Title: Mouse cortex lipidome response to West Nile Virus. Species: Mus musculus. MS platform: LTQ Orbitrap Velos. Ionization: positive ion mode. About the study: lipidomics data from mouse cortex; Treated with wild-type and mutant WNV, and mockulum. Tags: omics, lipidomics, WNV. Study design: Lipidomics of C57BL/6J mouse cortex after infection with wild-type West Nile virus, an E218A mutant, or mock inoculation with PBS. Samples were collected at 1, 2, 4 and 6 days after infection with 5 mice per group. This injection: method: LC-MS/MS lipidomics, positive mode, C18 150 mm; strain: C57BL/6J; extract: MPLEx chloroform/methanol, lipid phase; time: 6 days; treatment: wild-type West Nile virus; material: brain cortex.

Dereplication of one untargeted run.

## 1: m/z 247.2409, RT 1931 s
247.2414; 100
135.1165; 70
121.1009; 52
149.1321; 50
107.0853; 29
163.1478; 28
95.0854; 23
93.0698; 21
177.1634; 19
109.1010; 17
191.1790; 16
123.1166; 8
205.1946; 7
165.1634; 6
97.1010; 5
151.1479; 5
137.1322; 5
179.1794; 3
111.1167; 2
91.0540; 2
Composition C18H31+; not identified further.
Assigned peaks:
  247.2414 C18H31+ precursor
  205.1946 C15H25+
  191.1790 C14H23+
  177.1634 C13H21+
  165.1634 C12H21+
  163.1478 C12H19+
  151.1479 C11H19+
  149.1321 C11H17+
  137.1322 C10H17+
  135.1165 C10H15+
  123.1166 C9H15+
  121.1009 C9H13+
  109.1010 C8H13+
  107.0853 C8H11+
  97.1010 C7H13+
  95.0854 C7H11+
  93.0698 C7H9+

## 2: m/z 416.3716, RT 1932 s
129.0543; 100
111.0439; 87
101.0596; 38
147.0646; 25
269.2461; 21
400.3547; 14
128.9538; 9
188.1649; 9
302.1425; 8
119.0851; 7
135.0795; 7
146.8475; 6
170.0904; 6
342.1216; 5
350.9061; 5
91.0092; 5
Composition C24H50NO4+; not identified further. Class: Fatty Acyls.
Assigned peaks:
  269.2461 C17H33O2+
  188.1649 C10H22NO2+
  147.0646 C6H11O4+
  135.0795 C9H11O+
  129.0543 C6H9O3+
  119.0851 C9H11+
  111.0439 C6H7O2+
  101.0596 C5H9O2+

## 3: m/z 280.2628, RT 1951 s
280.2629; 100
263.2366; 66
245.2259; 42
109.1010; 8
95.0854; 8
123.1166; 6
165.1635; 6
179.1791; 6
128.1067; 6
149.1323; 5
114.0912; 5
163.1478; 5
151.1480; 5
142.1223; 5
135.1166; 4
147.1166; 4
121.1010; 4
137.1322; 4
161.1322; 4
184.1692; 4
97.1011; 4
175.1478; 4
Composition C18H34NO+; not identified further. Class: Fatty Acyls.
Assigned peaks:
  280.2629 C18H34NO+ precursor
  263.2366 C18H31O+
  245.2259 C18H29+
  184.1692 C11H22NO+
  179.1791 C13H23+
  165.1635 C12H21+
  163.1478 C12H19+
  151.1480 C11H19+
  149.1323 C11H17+
  147.1166 C11H15+
  142.1223 C8H16NO+
  137.1322 C10H17+
  135.1166 C10H15+
  128.1067 C7H14NO+
  123.1166 C9H15+
  121.1010 C9H13+
  114.0912 C6H12NO+
  109.1010 C8H13+
  97.1011 C7H13+
  95.0854 C7H11+

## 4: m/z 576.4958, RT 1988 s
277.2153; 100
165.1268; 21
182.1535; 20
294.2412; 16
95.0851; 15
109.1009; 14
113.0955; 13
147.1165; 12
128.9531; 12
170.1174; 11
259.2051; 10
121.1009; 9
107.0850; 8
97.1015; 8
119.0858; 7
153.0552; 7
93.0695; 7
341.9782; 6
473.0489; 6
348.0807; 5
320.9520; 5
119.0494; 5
Composition C36H66NO4+; not identified further.
Assigned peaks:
  294.2412 C18H32NO2+
  277.2153 C18H29O2+
  259.2051 C18H27O+
  182.1535 C11H20NO+
  170.1174 C9H16NO2+
  165.1268 C11H17O+
  153.0552 C8H9O3+
  147.1165 C11H15+
  121.1009 C9H13+
  119.0858 C9H11+
  119.0494 C8H7O+
  113.0955 C7H13O+
  109.1009 C8H13+
  107.0850 C8H11+
  97.1015 C7H13+
  95.0851 C7H11+
  93.0695 C7H9+

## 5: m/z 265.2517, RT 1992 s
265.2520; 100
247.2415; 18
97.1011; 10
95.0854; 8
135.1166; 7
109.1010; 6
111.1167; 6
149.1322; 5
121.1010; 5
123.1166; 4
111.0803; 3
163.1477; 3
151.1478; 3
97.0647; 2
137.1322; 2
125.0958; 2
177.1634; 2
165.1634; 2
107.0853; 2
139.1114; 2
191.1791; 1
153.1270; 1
Composition C18H33O+; not identified further. Class: Fatty Acyls.
Assigned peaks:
  265.2520 C18H33O+ precursor
  247.2415 C18H31+
  191.1791 C14H23+
  177.1634 C13H21+
  165.1634 C12H21+
  163.1477 C12H19+
  153.1270 C10H17O+
  151.1478 C11H19+
  149.1322 C11H17+
  139.1114 C9H15O+
  137.1322 C10H17+
  135.1166 C10H15+
  125.0958 C8H13O+
  123.1166 C9H15+
  121.1010 C9H13+
  111.1167 C8H15+
  111.0803 C7H11O+
  109.1010 C8H13+
  107.0853 C8H11+
  97.1011 C7H13+
  97.0647 C6H9O+
  95.0854 C7H11+

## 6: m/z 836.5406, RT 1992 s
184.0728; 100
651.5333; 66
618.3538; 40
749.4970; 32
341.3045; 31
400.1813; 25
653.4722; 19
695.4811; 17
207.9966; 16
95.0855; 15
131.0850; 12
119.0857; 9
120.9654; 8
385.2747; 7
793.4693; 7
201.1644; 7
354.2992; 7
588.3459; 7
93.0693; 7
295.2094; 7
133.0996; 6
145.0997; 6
PS 40:6, C46H78NO10P, [M+H]+; phosphatidylserine by its class-specific fragments. Only the total of carbons and double bonds is known.
Assigned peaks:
  653.4722 C34H70O9P+
  618.3538 C34H53NO7P+
  588.3459 C33H51NO6P+
  385.2747 C25H37O3+
  354.2992 C21H40NO3+
  341.3045 C21H41O3+
  201.1644 C15H21+
  131.0850 C10H11+
  119.0857 C9H11+
  95.0855 C7H11+
  93.0693 C7H9+

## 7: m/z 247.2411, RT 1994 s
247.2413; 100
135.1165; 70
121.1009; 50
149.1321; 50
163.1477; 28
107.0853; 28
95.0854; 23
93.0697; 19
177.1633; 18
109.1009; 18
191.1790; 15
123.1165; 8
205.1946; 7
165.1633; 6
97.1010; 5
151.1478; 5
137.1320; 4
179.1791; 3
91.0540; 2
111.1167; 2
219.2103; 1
Composition C18H31+; not identified further.
Assigned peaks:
  247.2413 C18H31+ precursor
  205.1946 C15H25+
  191.1790 C14H23+
  179.1791 C13H23+
  177.1633 C13H21+
  165.1633 C12H21+
  163.1477 C12H19+
  151.1478 C11H19+
  149.1321 C11H17+
  137.1320 C10H17+
  135.1165 C10H15+
  123.1165 C9H15+
  121.1009 C9H13+
  109.1009 C8H13+
  107.0853 C8H11+
  97.1010 C7H13+
  95.0854 C7H11+
  93.0697 C7H9+

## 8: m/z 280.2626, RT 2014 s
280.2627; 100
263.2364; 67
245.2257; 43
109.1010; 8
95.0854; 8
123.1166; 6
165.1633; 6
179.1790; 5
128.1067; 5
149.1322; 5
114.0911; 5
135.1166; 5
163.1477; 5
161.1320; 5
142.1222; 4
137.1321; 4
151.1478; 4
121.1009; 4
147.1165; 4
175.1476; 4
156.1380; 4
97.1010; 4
Composition C18H34NO+; not identified further. Class: Fatty Acyls.
Assigned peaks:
  280.2627 C18H34NO+ precursor
  263.2364 C18H31O+
  245.2257 C18H29+
  179.1790 C13H23+
  165.1633 C12H21+
  163.1477 C12H19+
  156.1380 C9H18NO+
  151.1478 C11H19+
  149.1322 C11H17+
  147.1165 C11H15+
  142.1222 C8H16NO+
  137.1321 C10H17+
  135.1166 C10H15+
  128.1067 C7H14NO+
  123.1166 C9H15+
  121.1009 C9H13+
  114.0911 C6H12NO+
  109.1010 C8H13+
  97.1010 C7H13+
  95.0854 C7H11+

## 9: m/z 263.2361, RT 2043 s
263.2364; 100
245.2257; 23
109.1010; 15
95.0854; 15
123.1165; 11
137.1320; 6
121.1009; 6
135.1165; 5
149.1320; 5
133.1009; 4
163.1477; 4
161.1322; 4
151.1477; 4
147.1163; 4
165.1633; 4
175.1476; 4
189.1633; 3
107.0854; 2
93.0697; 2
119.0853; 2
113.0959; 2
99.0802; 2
Composition C18H31O+; not identified further. Class: Fatty Acyls.
Assigned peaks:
  263.2364 C18H31O+ precursor
  245.2257 C18H29+
  189.1633 C14H21+
  175.1476 C13H19+
  165.1633 C12H21+
  163.1477 C12H19+
  161.1322 C12H17+
  151.1477 C11H19+
  149.1320 C11H17+
  147.1163 C11H15+
  137.1320 C10H17+
  135.1165 C10H15+
  133.1009 C10H13+
  123.1165 C9H15+
  121.1009 C9H13+
  119.0853 C9H11+
  113.0959 C7H13O+
  109.1010 C8H13+
  107.0854 C8H11+
  99.0802 C6H11O+
  95.0854 C7H11+
  93.0697 C7H9+

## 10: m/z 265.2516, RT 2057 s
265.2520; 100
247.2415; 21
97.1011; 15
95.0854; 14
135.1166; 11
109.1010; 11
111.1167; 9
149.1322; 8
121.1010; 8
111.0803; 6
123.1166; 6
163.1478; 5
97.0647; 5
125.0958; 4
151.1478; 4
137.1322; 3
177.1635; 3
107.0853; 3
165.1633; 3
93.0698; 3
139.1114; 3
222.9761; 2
Composition C18H33O+; not identified further. Class: Fatty Acyls.
Assigned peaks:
  265.2520 C18H33O+ precursor
  247.2415 C18H31+
  177.1635 C13H21+
  165.1633 C12H21+
  163.1478 C12H19+
  151.1478 C11H19+
  149.1322 C11H17+
  139.1114 C9H15O+
  137.1322 C10H17+
  135.1166 C10H15+
  125.0958 C8H13O+
  123.1166 C9H15+
  121.1010 C9H13+
  111.1167 C8H15+
  111.0803 C7H11O+
  109.1010 C8H13+
  107.0853 C8H11+
  97.1011 C7H13+
  97.0647 C6H9O+
  95.0854 C7H11+
  93.0698 C7H9+

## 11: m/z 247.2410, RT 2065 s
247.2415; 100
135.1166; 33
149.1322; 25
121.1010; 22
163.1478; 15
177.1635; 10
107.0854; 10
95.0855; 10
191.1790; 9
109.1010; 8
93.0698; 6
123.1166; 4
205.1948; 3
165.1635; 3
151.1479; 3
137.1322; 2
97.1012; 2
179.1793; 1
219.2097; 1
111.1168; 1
Composition C18H31+; not identified further.
Assigned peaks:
  247.2415 C18H31+ precursor
  205.1948 C15H25+
  191.1790 C14H23+
  179.1793 C13H23+
  177.1635 C13H21+
  165.1635 C12H21+
  163.1478 C12H19+
  151.1479 C11H19+
  149.1322 C11H17+
  137.1322 C10H17+
  135.1166 C10H15+
  123.1166 C9H15+
  121.1010 C9H13+
  109.1010 C8H13+
  107.0854 C8H11+
  97.1012 C7H13+
  95.0855 C7H11+
  93.0698 C7H9+

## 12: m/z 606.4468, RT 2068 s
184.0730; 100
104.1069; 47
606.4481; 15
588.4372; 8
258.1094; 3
[M+H]+ of LPC 24:1, C32H64NO7P (rule-based lipid annotation). Double-bond position and branching are not determined.
Assigned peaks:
  606.4481 C32H65NO7P+ precursor
  588.4372 C32H63NO6P+
  184.0730 C5H15NO4P+
  104.1069 C5H14NO+

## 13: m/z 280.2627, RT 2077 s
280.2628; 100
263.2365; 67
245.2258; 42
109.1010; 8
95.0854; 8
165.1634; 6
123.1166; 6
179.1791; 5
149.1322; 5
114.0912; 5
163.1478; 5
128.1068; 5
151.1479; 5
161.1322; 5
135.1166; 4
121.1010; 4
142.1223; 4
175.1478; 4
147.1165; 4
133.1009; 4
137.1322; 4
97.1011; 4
Composition C18H34NO+; not identified further. Class: Fatty Acyls.
Assigned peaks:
  280.2628 C18H34NO+ precursor
  263.2365 C18H31O+
  245.2258 C18H29+
  179.1791 C13H23+
  165.1634 C12H21+
  163.1478 C12H19+
  151.1479 C11H19+
  149.1322 C11H17+
  147.1165 C11H15+
  142.1223 C8H16NO+
  137.1322 C10H17+
  135.1166 C10H15+
  133.1009 C10H13+
  128.1068 C7H14NO+
  123.1166 C9H15+
  121.1010 C9H13+
  114.0912 C6H12NO+
  109.1010 C8H13+
  97.1011 C7H13+
  95.0854 C7H11+

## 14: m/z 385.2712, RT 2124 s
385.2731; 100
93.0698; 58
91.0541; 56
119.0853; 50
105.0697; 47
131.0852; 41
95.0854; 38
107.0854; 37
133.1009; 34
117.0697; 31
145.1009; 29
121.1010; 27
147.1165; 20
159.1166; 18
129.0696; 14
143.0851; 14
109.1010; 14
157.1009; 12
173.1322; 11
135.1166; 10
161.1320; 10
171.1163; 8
Composition C25H37O3+; not identified further.
Assigned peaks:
  385.2731 C25H37O3+ precursor
  173.1322 C13H17+
  171.1163 C13H15+
  161.1320 C12H17+
  159.1166 C12H15+
  157.1009 C12H13+
  147.1165 C11H15+
  145.1009 C11H13+
  143.0851 C11H11+
  135.1166 C10H15+
  133.1009 C10H13+
  131.0852 C10H11+
  129.0696 C10H9+
  121.1010 C9H13+
  119.0853 C9H11+
  117.0697 C9H9+
  109.1010 C8H13+
  107.0854 C8H11+
  105.0697 C8H9+
  95.0854 C7H11+
  93.0698 C7H9+
  91.0541 C7H7+

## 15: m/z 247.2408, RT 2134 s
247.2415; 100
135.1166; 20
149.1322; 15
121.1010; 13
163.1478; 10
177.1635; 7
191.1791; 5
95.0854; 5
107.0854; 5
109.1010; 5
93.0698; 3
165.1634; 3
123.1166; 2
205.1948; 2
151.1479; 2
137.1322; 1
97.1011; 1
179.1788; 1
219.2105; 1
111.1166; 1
Composition C18H31+; not identified further.
Assigned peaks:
  247.2415 C18H31+ precursor
  205.1948 C15H25+
  191.1791 C14H23+
  179.1788 C13H23+
  177.1635 C13H21+
  165.1634 C12H21+
  163.1478 C12H19+
  151.1479 C11H19+
  149.1322 C11H17+
  137.1322 C10H17+
  135.1166 C10H15+
  123.1166 C9H15+
  121.1010 C9H13+
  109.1010 C8H13+
  107.0854 C8H11+
  97.1011 C7H13+
  95.0854 C7H11+
  93.0698 C7H9+

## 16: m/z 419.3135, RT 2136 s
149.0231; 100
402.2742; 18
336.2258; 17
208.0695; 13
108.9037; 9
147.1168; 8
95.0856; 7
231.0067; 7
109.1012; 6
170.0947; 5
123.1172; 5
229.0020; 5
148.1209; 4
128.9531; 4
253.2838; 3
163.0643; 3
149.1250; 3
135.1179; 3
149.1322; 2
C26H43O4+; most likely C26H42O4 as [M+H]+. No structure assigned. Class: Benzene and substituted derivatives.
Assigned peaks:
  149.0231 C8H5O3+
  147.1168 C11H15+
  123.1172 C9H15+
  109.1012 C8H13+
  95.0856 C7H11+
Candidates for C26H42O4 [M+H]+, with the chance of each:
  Diisononyl phthalate, CC(C)CCCCCCOC(=O)c1ccccc1C(=O)OCCCCCCC(C)C 0.30
  Octyl decyl phthalate, CCCCCCCCCCOC(=O)c1ccccc1C(=O)OCCCCCCCC 0.07
  2-(16-methylheptadecoxycarbonyl)benzoic acid, CC(C)CCCCCCCCCCCCCCCOC(=O)c1ccccc1C(=O)O 0.06
  2-octadecoxycarbonylbenzoic acid, CCCCCCCCCCCCCCCCCCOC(=O)c1ccccc1C(=O)O 0.05
  Di(2-nonyl) phthalate, CCCCCCCC(C)OC(=O)c1ccccc1C(=O)OC(C)CCCCCCC 0.04
  none of these 0.48

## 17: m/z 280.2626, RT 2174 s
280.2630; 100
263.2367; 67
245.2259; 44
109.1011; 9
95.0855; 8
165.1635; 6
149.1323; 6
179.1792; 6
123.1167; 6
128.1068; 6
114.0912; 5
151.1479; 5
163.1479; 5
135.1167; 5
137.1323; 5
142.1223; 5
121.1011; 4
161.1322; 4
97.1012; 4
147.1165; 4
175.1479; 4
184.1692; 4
Composition C18H34NO+; not identified further. Class: Fatty Acyls.
Assigned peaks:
  280.2630 C18H34NO+ precursor
  263.2367 C18H31O+
  245.2259 C18H29+
  184.1692 C11H22NO+
  179.1792 C13H23+
  165.1635 C12H21+
  163.1479 C12H19+
  151.1479 C11H19+
  149.1323 C11H17+
  147.1165 C11H15+
  142.1223 C8H16NO+
  137.1323 C10H17+
  135.1167 C10H15+
  128.1068 C7H14NO+
  123.1167 C9H15+
  121.1011 C9H13+
  114.0912 C6H12NO+
  109.1011 C8H13+
  97.1012 C7H13+
  95.0855 C7H11+

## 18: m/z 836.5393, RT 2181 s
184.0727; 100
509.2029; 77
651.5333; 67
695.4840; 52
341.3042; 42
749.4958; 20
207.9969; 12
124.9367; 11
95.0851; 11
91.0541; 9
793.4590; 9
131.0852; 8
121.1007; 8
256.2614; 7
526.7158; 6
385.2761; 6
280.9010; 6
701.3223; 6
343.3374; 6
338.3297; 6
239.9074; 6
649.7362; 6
[M+H]+ of PS 40:6, C46H78NO10P (rule-based lipid annotation). Only the total of carbons and double bonds is known.
Assigned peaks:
  341.3042 C21H41O3+
  131.0852 C10H11+
  121.1007 C9H13+
  95.0851 C7H11+
  91.0541 C7H7+

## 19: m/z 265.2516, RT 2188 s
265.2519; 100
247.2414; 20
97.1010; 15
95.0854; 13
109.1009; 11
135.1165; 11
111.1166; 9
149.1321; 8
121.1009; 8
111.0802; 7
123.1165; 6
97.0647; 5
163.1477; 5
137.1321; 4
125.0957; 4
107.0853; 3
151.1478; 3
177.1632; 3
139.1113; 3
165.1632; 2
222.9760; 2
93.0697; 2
Composition C18H33O+; not identified further. Class: Fatty Acyls.
Assigned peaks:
  265.2519 C18H33O+ precursor
  247.2414 C18H31+
  177.1632 C13H21+
  165.1632 C12H21+
  163.1477 C12H19+
  151.1478 C11H19+
  149.1321 C11H17+
  139.1113 C9H15O+
  137.1321 C10H17+
  135.1165 C10H15+
  125.0957 C8H13O+
  123.1165 C9H15+
  121.1009 C9H13+
  111.1166 C8H15+
  111.0802 C7H11O+
  109.1009 C8H13+
  107.0853 C8H11+
  97.1010 C7H13+
  97.0647 C6H9O+
  95.0854 C7H11+
  93.0697 C7H9+

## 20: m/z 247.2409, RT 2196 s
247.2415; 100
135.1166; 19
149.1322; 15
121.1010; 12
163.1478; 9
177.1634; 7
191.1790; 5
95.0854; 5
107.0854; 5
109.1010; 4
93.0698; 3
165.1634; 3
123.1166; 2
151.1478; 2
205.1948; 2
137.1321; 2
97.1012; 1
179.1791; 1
Composition C18H31+; not identified further. May be an in-source fragment.
Assigned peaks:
  247.2415 C18H31+ precursor
  205.1948 C15H25+
  191.1790 C14H23+
  177.1634 C13H21+
  165.1634 C12H21+
  163.1478 C12H19+
  151.1478 C11H19+
  149.1322 C11H17+
  137.1321 C10H17+
  135.1166 C10H15+
  123.1166 C9H15+
  121.1010 C9H13+
  109.1010 C8H13+
  107.0854 C8H11+
  97.1012 C7H13+
  95.0854 C7H11+
  93.0698 C7H9+

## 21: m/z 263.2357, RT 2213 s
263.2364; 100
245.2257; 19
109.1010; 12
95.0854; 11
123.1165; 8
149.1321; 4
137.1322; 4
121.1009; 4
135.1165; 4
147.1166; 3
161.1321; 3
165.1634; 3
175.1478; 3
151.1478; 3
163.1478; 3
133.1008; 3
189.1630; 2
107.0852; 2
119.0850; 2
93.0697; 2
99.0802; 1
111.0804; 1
Composition C18H31O+; not identified further. Class: Fatty Acyls.
Assigned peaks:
  263.2364 C18H31O+ precursor
  245.2257 C18H29+
  189.1630 C14H21+
  175.1478 C13H19+
  165.1634 C12H21+
  163.1478 C12H19+
  161.1321 C12H17+
  151.1478 C11H19+
  149.1321 C11H17+
  147.1166 C11H15+
  137.1322 C10H17+
  135.1165 C10H15+
  133.1008 C10H13+
  123.1165 C9H15+
  121.1009 C9H13+
  119.0850 C9H11+
  111.0804 C7H11O+
  109.1010 C8H13+
  107.0852 C8H11+
  99.0802 C6H11O+
  95.0854 C7H11+
  93.0697 C7H9+

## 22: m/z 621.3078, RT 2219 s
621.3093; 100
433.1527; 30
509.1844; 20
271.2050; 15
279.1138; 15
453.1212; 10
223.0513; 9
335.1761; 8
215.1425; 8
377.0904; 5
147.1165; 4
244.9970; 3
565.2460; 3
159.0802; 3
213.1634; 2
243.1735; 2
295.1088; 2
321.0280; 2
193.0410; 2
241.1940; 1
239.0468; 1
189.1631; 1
C33H51O7P2+; most likely C33H50O7P2 as [M+H]+. No structure assigned. Class: Benzene and substituted derivatives.
Assigned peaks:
  621.3093 C33H51O7P2+ precursor
  565.2460 C29H43O7P2+
  509.1844 C25H35O7P2+
  453.1212 C21H27O7P2+
  433.1527 C19H31O7P2+
  377.0904 C15H23O7P2+
  335.1761 C19H28O3P+
  321.0280 C11H15O7P2+
  295.1088 C15H20O4P+
  279.1138 C15H20O3P+
  271.2050 C19H27O+
  244.9970 C5H11O7P2+
  243.1735 C17H23O+
  241.1940 C18H25+
  239.0468 C11H12O4P+
  223.0513 C11H12O3P+
  215.1425 C15H19O+
  213.1634 C16H21+
  189.1631 C14H21+
  159.0802 C11H11O+
  147.1165 C11H15+
Candidates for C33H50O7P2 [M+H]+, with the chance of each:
  CC(C)(C)c1ccc(OP2OCC3(CO2)COP(=O)(Oc2ccc(C(C)(C)C)cc2C(C)(C)C)OC3)c(C(C)(C)C)c1 0.30
  CC(C)(C)c1ccc(OP2(=O)OCC3(CO2)COP(=O)(c2ccc(C(C)(C)C)cc2C(C)(C)C)OC3)c(C(C)(C)C)c1 (in silico) 0.04
  none of these 0.66

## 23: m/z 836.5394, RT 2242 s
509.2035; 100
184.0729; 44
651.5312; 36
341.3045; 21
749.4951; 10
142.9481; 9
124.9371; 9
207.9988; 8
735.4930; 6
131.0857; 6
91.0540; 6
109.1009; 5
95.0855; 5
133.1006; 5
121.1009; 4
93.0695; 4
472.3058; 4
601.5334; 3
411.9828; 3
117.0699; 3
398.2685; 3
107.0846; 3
PS 40:6, C46H78NO10P, [M+H]+; phosphatidylserine by its class-specific fragments. Only the total of carbons and double bonds is known.
Assigned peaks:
  735.4930 C42H72O8P+
  341.3045 C21H41O3+
  133.1006 C10H13+
  131.0857 C10H11+
  121.1009 C9H13+
  109.1009 C8H13+
  95.0855 C7H11+
  91.0540 C7H7+

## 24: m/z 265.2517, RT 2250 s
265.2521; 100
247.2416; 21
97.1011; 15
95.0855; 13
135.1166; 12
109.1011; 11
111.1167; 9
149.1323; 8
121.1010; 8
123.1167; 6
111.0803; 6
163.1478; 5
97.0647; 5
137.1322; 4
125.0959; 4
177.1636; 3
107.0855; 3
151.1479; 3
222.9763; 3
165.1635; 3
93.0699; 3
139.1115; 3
Composition C18H33O+; not identified further.
Assigned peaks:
  265.2521 C18H33O+ precursor
  247.2416 C18H31+
  177.1636 C13H21+
  165.1635 C12H21+
  163.1478 C12H19+
  151.1479 C11H19+
  149.1323 C11H17+
  139.1115 C9H15O+
  137.1322 C10H17+
  135.1166 C10H15+
  125.0959 C8H13O+
  123.1167 C9H15+
  121.1010 C9H13+
  111.1167 C8H15+
  111.0803 C7H11O+
  109.1011 C8H13+
  107.0855 C8H11+
  97.1011 C7H13+
  97.0647 C6H9O+
  95.0855 C7H11+
  93.0699 C7H9+

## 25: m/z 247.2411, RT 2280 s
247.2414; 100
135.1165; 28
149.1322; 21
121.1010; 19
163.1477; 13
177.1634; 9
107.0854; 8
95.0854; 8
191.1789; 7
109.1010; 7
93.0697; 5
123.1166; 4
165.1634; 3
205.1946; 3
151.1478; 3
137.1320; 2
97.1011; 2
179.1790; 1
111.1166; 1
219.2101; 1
Composition C18H31+; not identified further.
Assigned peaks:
  247.2414 C18H31+ precursor
  205.1946 C15H25+
  191.1789 C14H23+
  177.1634 C13H21+
  165.1634 C12H21+
  163.1477 C12H19+
  151.1478 C11H19+
  149.1322 C11H17+
  137.1320 C10H17+
  135.1165 C10H15+
  123.1166 C9H15+
  121.1010 C9H13+
  109.1010 C8H13+
  107.0854 C8H11+
  97.1011 C7H13+
  95.0854 C7H11+
  93.0697 C7H9+
